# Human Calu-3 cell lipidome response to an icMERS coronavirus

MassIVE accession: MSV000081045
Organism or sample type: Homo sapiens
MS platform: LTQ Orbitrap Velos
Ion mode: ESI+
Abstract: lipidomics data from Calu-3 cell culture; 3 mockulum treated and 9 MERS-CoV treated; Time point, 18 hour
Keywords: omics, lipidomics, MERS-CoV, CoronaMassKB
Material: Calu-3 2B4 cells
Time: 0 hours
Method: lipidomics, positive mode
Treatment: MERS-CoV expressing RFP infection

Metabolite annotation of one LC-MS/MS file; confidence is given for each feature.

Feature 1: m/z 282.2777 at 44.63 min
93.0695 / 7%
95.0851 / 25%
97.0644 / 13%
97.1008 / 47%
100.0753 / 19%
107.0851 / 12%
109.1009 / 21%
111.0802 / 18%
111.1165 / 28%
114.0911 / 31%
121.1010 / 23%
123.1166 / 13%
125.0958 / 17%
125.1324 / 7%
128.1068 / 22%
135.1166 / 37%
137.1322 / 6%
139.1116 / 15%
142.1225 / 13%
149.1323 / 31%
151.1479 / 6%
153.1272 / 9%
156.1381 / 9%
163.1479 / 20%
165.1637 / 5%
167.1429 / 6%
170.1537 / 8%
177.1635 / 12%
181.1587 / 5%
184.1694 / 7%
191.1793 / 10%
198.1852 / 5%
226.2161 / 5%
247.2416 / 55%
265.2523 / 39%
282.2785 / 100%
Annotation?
[M+H]+ of FA 18:1 amide, C18H35NO; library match, given at the level the spectrum supports. The chain is known only by its carbons and double bonds.
Peaks: m/z 282.2785 C18H36NO+ (precursor); m/z 265.2523 C18H33O+ loss of NH3; m/z 247.2416 C18H31+ loss of H2O + NH3; m/z 226.2161 C14H28NO+ loss of C4H8; m/z 198.1852 C12H24NO+ loss of C6H12; m/z 184.1694 C11H22NO+ loss of C7H14; m/z 181.1587 C12H21O+; m/z 170.1537 C10H20NO+; m/z 167.1429 C11H19O+; m/z 165.1637 C12H21+; m/z 156.1381 C9H18NO+; m/z 153.1272 C10H17O+; m/z 151.1479 C11H19+; m/z 149.1323 C11H17+; m/z 142.1225 C8H16NO+; m/z 139.1116 C9H15O+; m/z 137.1322 C10H17+; m/z 135.1166 C10H15+; m/z 128.1068 C7H14NO+; m/z 125.1324 C9H17+; m/z 125.0958 C8H13O+; m/z 123.1166 C9H15+; m/z 121.1010 C9H13+; m/z 114.0911 C6H12NO+; m/z 111.1165 C8H15+; m/z 111.0802 C7H11O+; m/z 109.1009 C8H13+; m/z 107.0851 C8H11+; m/z 100.0753 C5H10NO+; m/z 97.1008 C7H13+; m/z 97.0644 C6H9O+; m/z 95.0851 C7H11+; m/z 93.0695 C7H9+

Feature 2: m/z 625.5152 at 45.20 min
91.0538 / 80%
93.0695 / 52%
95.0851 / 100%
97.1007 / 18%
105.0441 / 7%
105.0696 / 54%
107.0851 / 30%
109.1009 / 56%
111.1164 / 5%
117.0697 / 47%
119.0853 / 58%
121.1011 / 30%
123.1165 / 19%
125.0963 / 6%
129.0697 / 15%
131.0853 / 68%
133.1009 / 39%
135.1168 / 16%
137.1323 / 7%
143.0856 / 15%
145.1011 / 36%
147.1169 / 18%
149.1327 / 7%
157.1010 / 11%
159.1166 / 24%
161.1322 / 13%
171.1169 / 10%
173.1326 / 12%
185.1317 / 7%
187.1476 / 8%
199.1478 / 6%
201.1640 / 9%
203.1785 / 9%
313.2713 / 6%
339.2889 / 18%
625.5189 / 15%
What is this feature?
Ion C41H69O4+, likely [M+H-H2O]+ of C41H70O5; structure open. (p = 0.98).
Peaks: m/z 625.5189 C41H69O4+ (precursor); m/z 339.2889 C21H39O3+; m/z 203.1785 C15H23+; m/z 201.1640 C15H21+; m/z 199.1478 C15H19+; m/z 187.1476 C14H19+; m/z 185.1317 C14H17+; m/z 173.1326 C13H17+; m/z 171.1169 C13H15+; m/z 161.1322 C12H17+; m/z 159.1166 C12H15+; m/z 157.1010 C12H13+; m/z 149.1327 C11H17+; m/z 147.1169 C11H15+; m/z 145.1011 C11H13+; m/z 143.0856 C11H11+; m/z 137.1323 C10H17+; m/z 135.1168 C10H15+; m/z 133.1009 C10H13+; m/z 131.0853 C10H11+; m/z 129.0697 C10H9+; m/z 125.0963 C8H13O+; m/z 123.1165 C9H15+; m/z 121.1011 C9H13+; m/z 119.0853 C9H11+; m/z 117.0697 C9H9+; m/z 111.1164 C8H15+; m/z 109.1009 C8H13+; m/z 107.0851 C8H11+; m/z 105.0696 C8H9+; m/z 97.1007 C7H13+; m/z 95.0851 C7H11+; m/z 93.0695 C7H9+; m/z 91.0538 C7H7+

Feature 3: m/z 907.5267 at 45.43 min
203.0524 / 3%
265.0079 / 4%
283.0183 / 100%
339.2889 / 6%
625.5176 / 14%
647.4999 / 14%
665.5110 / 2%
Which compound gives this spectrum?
Ion C47H81NaO13P+, likely [M+Na]+ of C47H81O13P; structure open. (p = 0.98).
Peaks: m/z 339.2889 C21H39O3+; m/z 283.0183 C6H13NaO9P+; m/z 265.0079 C6H11NaO8P+

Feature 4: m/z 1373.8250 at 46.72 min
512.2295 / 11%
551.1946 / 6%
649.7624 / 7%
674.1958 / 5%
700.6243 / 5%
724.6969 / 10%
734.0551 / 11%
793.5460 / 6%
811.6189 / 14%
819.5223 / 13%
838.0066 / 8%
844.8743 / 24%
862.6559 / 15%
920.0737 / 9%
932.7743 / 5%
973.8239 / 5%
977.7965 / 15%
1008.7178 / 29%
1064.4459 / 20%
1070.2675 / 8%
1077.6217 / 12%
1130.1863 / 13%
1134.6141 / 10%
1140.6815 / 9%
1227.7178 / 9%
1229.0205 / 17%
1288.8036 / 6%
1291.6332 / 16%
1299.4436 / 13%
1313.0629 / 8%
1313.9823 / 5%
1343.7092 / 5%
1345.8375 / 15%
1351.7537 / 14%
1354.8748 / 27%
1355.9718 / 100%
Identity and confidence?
No annotation.

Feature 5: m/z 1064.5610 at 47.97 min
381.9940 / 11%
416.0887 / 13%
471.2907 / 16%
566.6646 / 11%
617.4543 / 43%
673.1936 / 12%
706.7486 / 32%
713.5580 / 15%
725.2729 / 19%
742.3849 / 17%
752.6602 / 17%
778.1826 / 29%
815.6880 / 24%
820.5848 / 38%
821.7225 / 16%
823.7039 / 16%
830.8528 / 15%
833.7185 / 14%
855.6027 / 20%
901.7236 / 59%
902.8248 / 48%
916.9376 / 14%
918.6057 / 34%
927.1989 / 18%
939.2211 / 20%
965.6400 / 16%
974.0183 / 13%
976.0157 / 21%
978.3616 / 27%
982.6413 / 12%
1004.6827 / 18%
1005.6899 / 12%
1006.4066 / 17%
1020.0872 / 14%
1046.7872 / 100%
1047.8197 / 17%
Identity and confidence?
No confident match or formula.

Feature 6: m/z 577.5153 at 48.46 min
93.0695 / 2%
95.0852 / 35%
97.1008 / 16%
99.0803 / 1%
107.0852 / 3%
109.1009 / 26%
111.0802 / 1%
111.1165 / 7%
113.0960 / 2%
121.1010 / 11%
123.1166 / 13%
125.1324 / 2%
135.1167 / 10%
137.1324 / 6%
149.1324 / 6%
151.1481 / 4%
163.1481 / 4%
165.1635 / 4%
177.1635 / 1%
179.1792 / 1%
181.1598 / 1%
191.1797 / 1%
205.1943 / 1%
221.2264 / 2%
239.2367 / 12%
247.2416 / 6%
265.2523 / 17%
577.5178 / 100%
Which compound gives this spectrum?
Ion formula C37H69O4+; adduct and structure open. (p = 1.00).
Peaks: m/z 577.5178 C37H69O4+ (precursor); m/z 265.2523 C18H33O+; m/z 247.2416 C18H31+; m/z 239.2367 C16H31O+; m/z 221.2264 C16H29+; m/z 165.1635 C12H21+; m/z 163.1481 C12H19+; m/z 151.1481 C11H19+; m/z 149.1324 C11H17+; m/z 137.1324 C10H17+; m/z 135.1167 C10H15+; m/z 125.1324 C9H17+; m/z 123.1166 C9H15+; m/z 121.1010 C9H13+; m/z 113.0960 C7H13O+; m/z 111.1165 C8H15+; m/z 109.1009 C8H13+; m/z 107.0852 C8H11+; m/z 97.1008 C7H13+; m/z 95.0852 C7H11+; m/z 93.0695 C7H9+

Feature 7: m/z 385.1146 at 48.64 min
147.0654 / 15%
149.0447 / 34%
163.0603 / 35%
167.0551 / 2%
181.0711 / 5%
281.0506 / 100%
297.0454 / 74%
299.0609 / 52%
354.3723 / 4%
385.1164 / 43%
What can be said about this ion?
No confident match or formula.

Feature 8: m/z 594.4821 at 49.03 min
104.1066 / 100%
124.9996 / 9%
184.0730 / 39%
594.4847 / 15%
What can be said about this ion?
Ion formula C32H69NO6P+; adduct and structure open. (p = 1.00).
Peaks: m/z 594.4847 C32H69NO6P+ (precursor); m/z 184.0730 C5H15NO4P+; m/z 124.9996 C2H6O4P+; m/z 104.1066 C5H14NO+

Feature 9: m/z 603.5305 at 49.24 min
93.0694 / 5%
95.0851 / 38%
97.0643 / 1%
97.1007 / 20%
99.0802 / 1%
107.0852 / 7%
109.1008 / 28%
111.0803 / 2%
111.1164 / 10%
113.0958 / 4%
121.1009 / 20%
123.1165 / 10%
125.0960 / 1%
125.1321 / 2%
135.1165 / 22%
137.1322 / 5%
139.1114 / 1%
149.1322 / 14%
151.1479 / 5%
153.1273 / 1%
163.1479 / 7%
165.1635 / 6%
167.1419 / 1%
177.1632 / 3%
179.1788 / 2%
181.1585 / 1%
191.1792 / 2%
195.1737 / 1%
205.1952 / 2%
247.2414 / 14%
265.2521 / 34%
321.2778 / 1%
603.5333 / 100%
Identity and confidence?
Ion C39H71O4+, likely [M+H-H2O]+ of C39H72O5; structure open. Class: Glycerolipids. (p = 0.96).
Peaks: m/z 603.5333 C39H71O4+ (precursor); m/z 265.2521 C18H33O+; m/z 247.2414 C18H31+; m/z 191.1792 C14H23+; m/z 177.1632 C13H21+; m/z 165.1635 C12H21+; m/z 163.1479 C12H19+; m/z 151.1479 C11H19+; m/z 149.1322 C11H17+; m/z 137.1322 C10H17+; m/z 135.1165 C10H15+; m/z 125.1321 C9H17+; m/z 123.1165 C9H15+; m/z 121.1009 C9H13+; m/z 113.0958 C7H13O+; m/z 111.1164 C8H15+; m/z 111.0803 C7H11O+; m/z 109.1008 C8H13+; m/z 107.0852 C8H11+; m/z 97.1007 C7H13+; m/z 95.0851 C7H11+; m/z 93.0694 C7H9+

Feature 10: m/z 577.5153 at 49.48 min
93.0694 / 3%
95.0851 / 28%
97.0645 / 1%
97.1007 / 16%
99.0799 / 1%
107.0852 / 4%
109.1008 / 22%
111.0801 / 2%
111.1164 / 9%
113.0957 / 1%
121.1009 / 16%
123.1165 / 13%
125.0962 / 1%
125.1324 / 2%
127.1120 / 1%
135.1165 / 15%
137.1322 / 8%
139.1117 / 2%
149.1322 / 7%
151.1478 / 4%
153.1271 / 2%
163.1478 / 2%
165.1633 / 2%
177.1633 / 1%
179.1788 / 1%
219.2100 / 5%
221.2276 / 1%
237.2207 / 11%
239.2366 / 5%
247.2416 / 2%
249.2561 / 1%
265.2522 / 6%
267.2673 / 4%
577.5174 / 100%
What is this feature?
Ion formula C37H69O4+; adduct and structure open. (p = 1.00).
Peaks: m/z 577.5174 C37H69O4+ (precursor); m/z 267.2673 C18H35O+; m/z 265.2522 C18H33O+; m/z 249.2561 C18H33+; m/z 247.2416 C18H31+; m/z 239.2366 C16H31O+; m/z 237.2207 C16H29O+; m/z 219.2100 C16H27+; m/z 165.1633 C12H21+; m/z 163.1478 C12H19+; m/z 153.1271 C10H17O+; m/z 151.1478 C11H19+; m/z 149.1322 C11H17+; m/z 139.1117 C9H15O+; m/z 137.1322 C10H17+; m/z 135.1165 C10H15+; m/z 125.1324 C9H17+; m/z 123.1165 C9H15+; m/z 121.1009 C9H13+; m/z 111.1164 C8H15+; m/z 111.0801 C7H11O+; m/z 109.1008 C8H13+; m/z 107.0852 C8H11+; m/z 97.1007 C7H13+; m/z 95.0851 C7H11+; m/z 93.0694 C7H9+

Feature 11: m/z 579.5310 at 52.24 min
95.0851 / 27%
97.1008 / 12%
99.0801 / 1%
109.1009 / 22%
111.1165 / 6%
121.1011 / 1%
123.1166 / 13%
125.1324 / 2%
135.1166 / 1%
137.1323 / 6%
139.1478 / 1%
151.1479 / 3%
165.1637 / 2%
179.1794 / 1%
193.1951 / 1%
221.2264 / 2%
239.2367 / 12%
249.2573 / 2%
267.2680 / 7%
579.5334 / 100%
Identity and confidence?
Ion formula C37H71O4+; adduct and structure open. Class: Glycerolipids. (p = 1.00).
Peaks: m/z 579.5334 C37H71O4+ (precursor); m/z 267.2680 C18H35O+; m/z 249.2573 C18H33+; m/z 239.2367 C16H31O+; m/z 221.2264 C16H29+; m/z 165.1637 C12H21+; m/z 151.1479 C11H19+; m/z 137.1323 C10H17+; m/z 125.1324 C9H17+; m/z 123.1166 C9H15+; m/z 111.1165 C8H15+; m/z 109.1009 C8H13+; m/z 97.1008 C7H13+; m/z 95.0851 C7H11+

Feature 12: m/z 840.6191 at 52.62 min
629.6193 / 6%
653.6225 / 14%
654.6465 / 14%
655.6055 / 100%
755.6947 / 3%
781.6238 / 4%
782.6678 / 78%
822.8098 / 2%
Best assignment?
Unassigned.
